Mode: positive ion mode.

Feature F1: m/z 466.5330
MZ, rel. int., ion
41.0381, 86, C3H5+
43.0532, 740, C3H7+
55.0535, 18, 
57.0693, 999, C4H9+
71.0851, 347, C5H11+
83.0843, 18, 
85.1003, 185, C6H13+
214.2517, 19, 
242.2835, 77, C16H36N+
466.5347, 939, C32H68N+ precursor
ID: Ion formula C32H68N+; adduct and structure open. Likely class: Organonitrogen compounds. Estimated probability 1.00. tR 420 s.

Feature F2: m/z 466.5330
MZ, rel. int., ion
41.0378, 97, C3H5+
43.0533, 493, C3H7+
55.0535, 16, 
57.0693, 831, C4H9+
71.0849, 366, C5H11+
85.1002, 183, C6H13+
99.1171, 12, 
214.2543, 22, 
242.2837, 82, C16H36N+
466.5337, 999, C32H68N+ precursor
ID: Ion formula C32H68N+; adduct and structure open. Likely class: Organonitrogen compounds. Estimated probability 1.00. tR 423 s.

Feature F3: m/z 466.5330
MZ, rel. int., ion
41.0382, 92, C3H5+
43.0532, 554, C3H7+
57.0694, 999, C4H9+
69.0695, 15, 
71.0848, 301, C5H11+
85.1005, 187, C6H13+
214.2514, 29, 
242.2836, 69, C16H36N+
466.5344, 930, C32H68N+ precursor
ID: Ion formula C32H68N+; adduct and structure open. Likely class: Organonitrogen compounds. Estimated probability 1.00. tR 424 s.

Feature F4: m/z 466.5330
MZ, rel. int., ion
41.0378, 82, C3H5+
43.0532, 512, C3H7+
55.0537, 32, 
57.0694, 959, C4H9+
71.0848, 307, C5H11+
85.1001, 235, C6H13+
214.2514, 40, C14H32N+
242.2838, 75, C16H36N+
270.3149, 33, 
466.5335, 999, C32H68N+ precursor
ID: Ion formula C32H68N+; adduct and structure open. Likely class: Organonitrogen compounds. Estimated probability 1.00. tR 427 s.

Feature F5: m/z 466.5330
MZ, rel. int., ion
41.0384, 79, C3H5+
43.0531, 621, C3H7+
55.0535, 12, 
57.0693, 999, C4H9+
71.0849, 459, C5H11+
85.1001, 185, C6H13+
214.2499, 14, 
242.2834, 48, C16H36N+
270.3162, 25, 
466.5341, 743, C32H68N+ precursor
ID: Ion formula C32H68N+; adduct and structure open. Likely class: Organonitrogen compounds. Estimated probability 1.00. tR 428 s.

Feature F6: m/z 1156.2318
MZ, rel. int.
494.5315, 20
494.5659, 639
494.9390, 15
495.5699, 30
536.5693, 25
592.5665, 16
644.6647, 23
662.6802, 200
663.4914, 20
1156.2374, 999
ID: Unknown. tR 429 s.

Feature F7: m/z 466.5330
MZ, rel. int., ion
41.0375, 33, 
43.0532, 629, C3H7+
55.0537, 30, 
57.0694, 999, C4H9+
71.0847, 388, C5H11+
85.1003, 128, C6H13+
214.2519, 34, 
242.2841, 80, C16H36N+
270.3146, 26, 
466.5344, 904, C32H68N+ precursor
ID: Ion formula C32H68N+; adduct and structure open. Likely class: Organonitrogen compounds. Estimated probability 1.00. tR 430 s.

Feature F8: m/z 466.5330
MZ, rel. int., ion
41.0385, 77, C3H5+
43.0534, 542, C3H7+
55.0539, 40, C4H7+
57.0696, 951, C4H9+
69.0697, 28, 
71.0855, 420, C5H11+
85.1006, 156, C6H13+
240.2708, 18, 
242.2835, 69, C16H36N+
466.5338, 999, C32H68N+ precursor
ID: Ion formula C32H68N+; adduct and structure open. Likely class: Organonitrogen compounds. Estimated probability 1.00. tR 431 s.

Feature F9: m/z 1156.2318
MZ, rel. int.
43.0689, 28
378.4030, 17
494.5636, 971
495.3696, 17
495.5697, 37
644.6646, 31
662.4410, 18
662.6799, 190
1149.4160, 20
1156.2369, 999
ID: Not annotated. tR 432 s.

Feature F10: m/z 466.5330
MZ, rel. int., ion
41.0383, 65, C3H5+
43.0530, 711, 
44.0564, 15, 
57.0693, 999, C4H9+
71.0851, 487, C5H11+
85.1003, 165, C6H13+
111.1154, 23, 
214.2509, 28, 
242.2827, 56, C16H36N+
466.5343, 860, C32H68N+ precursor
ID: Ion formula C32H68N+; adduct and structure open. Estimated probability 1.00. tR 433 s.

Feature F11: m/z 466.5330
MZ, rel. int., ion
41.0374, 61, C3H5+
43.0531, 707, C3H7+
57.0693, 903, C4H9+
69.0679, 13, 
71.0847, 484, C5H11+
85.1002, 255, C6H13+
212.2370, 18, 
214.2509, 25, 
242.2827, 61, C16H36N+
466.5344, 999, C32H68N+ precursor
ID: Ion formula C32H68N+; adduct and structure open. Likely class: Organonitrogen compounds. Estimated probability 1.00. tR 435 s.

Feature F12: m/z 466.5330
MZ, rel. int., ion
41.0383, 39, 
43.0532, 596, C3H7+
55.0538, 74, C4H7+
57.0695, 999, C4H9+
71.0848, 341, C5H11+
85.1008, 162, C6H13+
214.2517, 41, C14H32N+
242.2836, 82, C16H36N+
270.3120, 24, 
466.5338, 826, C32H68N+ precursor
ID: Ion formula C32H68N+; adduct and structure open. Likely class: Organonitrogen compounds. Estimated probability 1.00. tR 436 s.

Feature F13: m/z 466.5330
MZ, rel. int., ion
41.0371, 41, 
43.0531, 676, C3H7+
55.0536, 55, C4H7+
57.0694, 815, C4H9+
69.0688, 27, 
71.0851, 282, C5H11+
85.1003, 247, C6H13+
242.2840, 92, C16H36N+
270.3152, 55, C18H40N+
466.5340, 999, C32H68N+ precursor
ID: Ion formula C32H68N+; adduct and structure open. Estimated probability 1.00. tR 438 s.

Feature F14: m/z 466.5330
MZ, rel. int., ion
41.0382, 16, 
43.0530, 579, 
44.0482, 37, 
55.0535, 78, C4H7+
57.0693, 997, C4H9+
71.0850, 414, C5H11+
85.1004, 170, C6H13+
242.2813, 58, 
270.3144, 30, 
466.5348, 999, C32H68N+ precursor
ID: Ion formula C32H68N+; adduct and structure open. Likely class: Organonitrogen compounds. Estimated probability 1.00. tR 440 s.

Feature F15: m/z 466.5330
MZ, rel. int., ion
41.0383, 34, 
43.0533, 900, C3H7+
55.0536, 35, 
57.0694, 999, C4H9+
69.0692, 11, 
71.0847, 465, C5H11+
85.1002, 190, C6H13+
133.0637, 20, 
242.2841, 43, C16H36N+
466.5344, 875, C32H68N+ precursor
ID: Ion formula C32H68N+; adduct and structure open. Estimated probability 1.00. tR 442 s.

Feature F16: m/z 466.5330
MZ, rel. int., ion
41.0377, 97, C3H5+
43.0532, 499, C3H7+
55.0536, 38, 
57.0695, 999, C4H9+
69.0691, 28, 
71.0849, 415, C5H11+
85.1003, 239, C6H13+
214.2515, 24, 
242.2845, 67, C16H36N+
466.5327, 893, C32H68N+ precursor
ID: Ion formula C32H68N+; adduct and structure open. Likely class: Organonitrogen compounds. Estimated probability 1.00. tR 443 s.

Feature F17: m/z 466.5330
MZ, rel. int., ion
41.0384, 64, C3H5+
43.0532, 602, C3H7+
57.0695, 878, C4H9+
69.0691, 36, C5H9+
71.0854, 503, C5H11+
85.1002, 255, C6H13+
198.1492, 24, 
242.2834, 96, C16H36N+
324.3287, 21, 
466.5341, 999, C32H68N+ precursor
ID: Ion formula C32H68N+; adduct and structure open. Estimated probability 1.00. tR 445 s.

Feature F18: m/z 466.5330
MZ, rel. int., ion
41.0384, 44, C3H5+
43.0534, 740, C3H7+
57.0695, 999, C4H9+
71.0852, 417, C5H11+
85.1005, 159, C6H13+
186.2202, 13, 
214.2530, 16, 
242.2831, 128, C16H36N+
270.3170, 42, C18H40N+
466.5338, 965, C32H68N+ precursor
ID: Ion formula C32H68N+; adduct and structure open. Likely class: Organonitrogen compounds. Estimated probability 1.00. tR 446 s.

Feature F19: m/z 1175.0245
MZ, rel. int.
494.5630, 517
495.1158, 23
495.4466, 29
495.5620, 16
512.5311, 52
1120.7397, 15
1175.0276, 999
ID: Not annotated. tR 446 s.

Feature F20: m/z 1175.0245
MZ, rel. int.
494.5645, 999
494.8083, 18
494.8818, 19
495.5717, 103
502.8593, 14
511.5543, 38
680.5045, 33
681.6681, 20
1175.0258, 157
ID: Unknown. tR 446 s.

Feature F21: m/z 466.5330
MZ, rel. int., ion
41.0384, 75, C3H5+
43.0530, 383, C3H7+
57.0694, 767, C4H9+
71.0841, 550, 
85.0993, 214, 
214.2507, 16, 
242.2835, 280, C16H36N+
466.5337, 999, C32H68N+ precursor
ID: Ion formula C32H68N+; adduct and structure open. Likely class: Organonitrogen compounds. Estimated probability 1.00. tR 448 s.

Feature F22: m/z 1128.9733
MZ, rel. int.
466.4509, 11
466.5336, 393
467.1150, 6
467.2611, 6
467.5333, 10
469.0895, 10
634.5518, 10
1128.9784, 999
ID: No annotation. tR 448 s.

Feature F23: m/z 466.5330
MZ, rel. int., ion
41.0382, 107, C3H5+
43.0531, 826, C3H7+
55.0535, 35, 
57.0694, 956, C4H9+
71.0856, 416, C5H11+
85.1003, 220, C6H13+
214.2523, 33, 
228.2318, 56, 
242.2783, 46, 
466.5339, 999, C32H68N+ precursor
ID: Ion formula C32H68N+; adduct and structure open. Likely class: Organonitrogen compounds. Estimated probability 1.00. tR 450 s.

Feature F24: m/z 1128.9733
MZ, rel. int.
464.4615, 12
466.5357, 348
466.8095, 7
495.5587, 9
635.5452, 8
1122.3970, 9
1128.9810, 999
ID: Not annotated. tR 450 s.

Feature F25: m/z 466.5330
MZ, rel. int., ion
41.0383, 92, C3H5+
43.0531, 385, C3H7+
55.0539, 106, C4H7+
57.0695, 999, C4H9+
71.0850, 349, C5H11+
83.0846, 39, 
85.1003, 247, C6H13+
242.2830, 116, C16H36N+
466.5333, 949, C32H68N+ precursor
ID: Ion formula C32H68N+; adduct and structure open. Estimated probability 1.00. tR 451 s.

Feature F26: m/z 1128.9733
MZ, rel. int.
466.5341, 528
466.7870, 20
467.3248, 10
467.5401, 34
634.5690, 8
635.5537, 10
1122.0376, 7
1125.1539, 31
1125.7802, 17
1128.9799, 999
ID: Not annotated. tR 452 s.

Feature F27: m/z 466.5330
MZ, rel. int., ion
41.0385, 33, C3H5+
43.0532, 483, C3H7+
55.0537, 25, 
57.0695, 746, C4H9+
71.0851, 149, C5H11+
83.0843, 21, 
85.1003, 247, C6H13+
214.2510, 47, 
242.2842, 63, C16H36N+
466.5346, 999, C32H68N+ precursor
ID: Ion formula C32H68N+; adduct and structure open. Likely class: Organonitrogen compounds. Estimated probability 1.00. tR 453 s.

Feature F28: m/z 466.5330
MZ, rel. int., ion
43.0534, 518, C3H7+
55.0542, 30, 
57.0696, 999, C4H9+
69.0696, 23, 
71.0847, 319, C5H11+
85.1004, 212, C6H13+
240.2659, 36, 
242.2827, 84, C16H36N+
270.3155, 21, 
466.5331, 789, C32H68N+ precursor
ID: Ion formula C32H68N+; adduct and structure open. Likely class: Organonitrogen compounds. Estimated probability 1.00. tR 455 s.

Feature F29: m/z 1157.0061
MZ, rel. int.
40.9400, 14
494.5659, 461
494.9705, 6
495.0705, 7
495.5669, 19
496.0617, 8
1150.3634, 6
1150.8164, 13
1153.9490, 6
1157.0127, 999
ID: Unknown. tR 456 s.

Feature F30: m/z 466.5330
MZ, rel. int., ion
41.0381, 17, 
43.0533, 518, C3H7+
55.0537, 70, C4H7+
57.0695, 999, C4H9+
71.0850, 277, C5H11+
85.1003, 139, C6H13+
214.2507, 15, 
240.2653, 46, 
242.2848, 22, 
466.5344, 909, C32H68N+ precursor
ID: Ion formula C32H68N+; adduct and structure open. Estimated probability 1.00. tR 458 s.

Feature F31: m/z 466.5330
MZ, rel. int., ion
41.0380, 63, C3H5+
43.0531, 684, C3H7+
44.0563, 10, 
55.0534, 15, 
57.0692, 889, C4H9+
71.0843, 269, 
85.1006, 106, C6H13+
186.2201, 15, 
242.2834, 79, C16H36N+
466.5347, 999, C32H68N+ precursor
ID: Ion formula C32H68N+; adduct and structure open. Likely class: Organonitrogen compounds. Estimated probability 1.00. tR 459 s.

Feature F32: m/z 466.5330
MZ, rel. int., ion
41.0379, 65, C3H5+
43.0533, 418, C3H7+
55.0534, 86, C4H7+
57.0694, 999, C4H9+
71.0855, 357, C5H11+
83.0842, 36, 
85.1012, 105, C6H13+
214.2502, 20, 
242.2832, 101, C16H36N+
466.5336, 878, C32H68N+ precursor
ID: Ion formula C32H68N+; adduct and structure open. Likely class: Organonitrogen compounds. Estimated probability 1.00. tR 463 s.

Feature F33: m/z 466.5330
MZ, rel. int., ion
43.0533, 365, C3H7+
55.0536, 41, C4H7+
57.0694, 813, C4H9+
71.0849, 516, C5H11+
83.0842, 27, 
85.1003, 200, C6H13+
214.2515, 26, 
242.2844, 68, C16H36N+
270.3147, 31, 
466.5339, 999, C32H68N+ precursor
ID: Ion formula C32H68N+; adduct and structure open. Likely class: Organonitrogen compounds. Estimated probability 1.00. tR 467 s.

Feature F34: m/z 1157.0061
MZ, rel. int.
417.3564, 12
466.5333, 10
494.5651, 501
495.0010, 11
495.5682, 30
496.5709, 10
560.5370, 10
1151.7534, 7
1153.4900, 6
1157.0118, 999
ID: Unknown. tR 467 s.

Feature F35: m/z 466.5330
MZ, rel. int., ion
41.0380, 117, C3H5+
43.0530, 778, 
55.0535, 54, C4H7+
57.0693, 999, C4H9+
69.0692, 46, C5H9+
71.0847, 407, C5H11+
85.1006, 175, C6H13+
214.2522, 30, 
242.2835, 75, C16H36N+
466.5342, 923, C32H68N+ precursor
ID: Ion formula C32H68N+; adduct and structure open. Likely class: Organonitrogen compounds. Estimated probability 1.00. tR 468 s.

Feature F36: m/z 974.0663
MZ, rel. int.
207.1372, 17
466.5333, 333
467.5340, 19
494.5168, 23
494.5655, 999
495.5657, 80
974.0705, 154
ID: Unassigned. tR 470 s.

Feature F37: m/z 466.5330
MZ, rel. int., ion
41.0384, 52, C3H5+
43.0532, 512, C3H7+
55.0536, 26, 
57.0694, 999, C4H9+
71.0848, 408, C5H11+
83.0846, 34, 
85.1008, 86, C6H13+
242.2854, 33, 
270.3147, 23, 
466.5348, 719, C32H68N+ precursor
ID: Ion formula C32H68N+; adduct and structure open. Likely class: Organonitrogen compounds. Estimated probability 1.00. tR 471 s.

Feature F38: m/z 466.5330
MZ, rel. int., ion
43.0532, 460, C3H7+
55.0535, 37, C4H7+
57.0695, 843, C4H9+
69.0696, 59, C5H9+
71.0849, 280, C5H11+
85.1003, 235, C6H13+
97.1009, 22, 
214.2531, 30, 
242.2840, 160, C16H36N+
466.5337, 999, C32H68N+ precursor
ID: Ion formula C32H68N+; adduct and structure open. Likely class: Organonitrogen compounds. Estimated probability 1.00. tR 472 s.

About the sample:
Source: Phaeobacter piscinae
MS platform: 6540 Q-TOF LC/MS
Sample: time: 17 h; strain: S26; genome: PRJNA266107
Title: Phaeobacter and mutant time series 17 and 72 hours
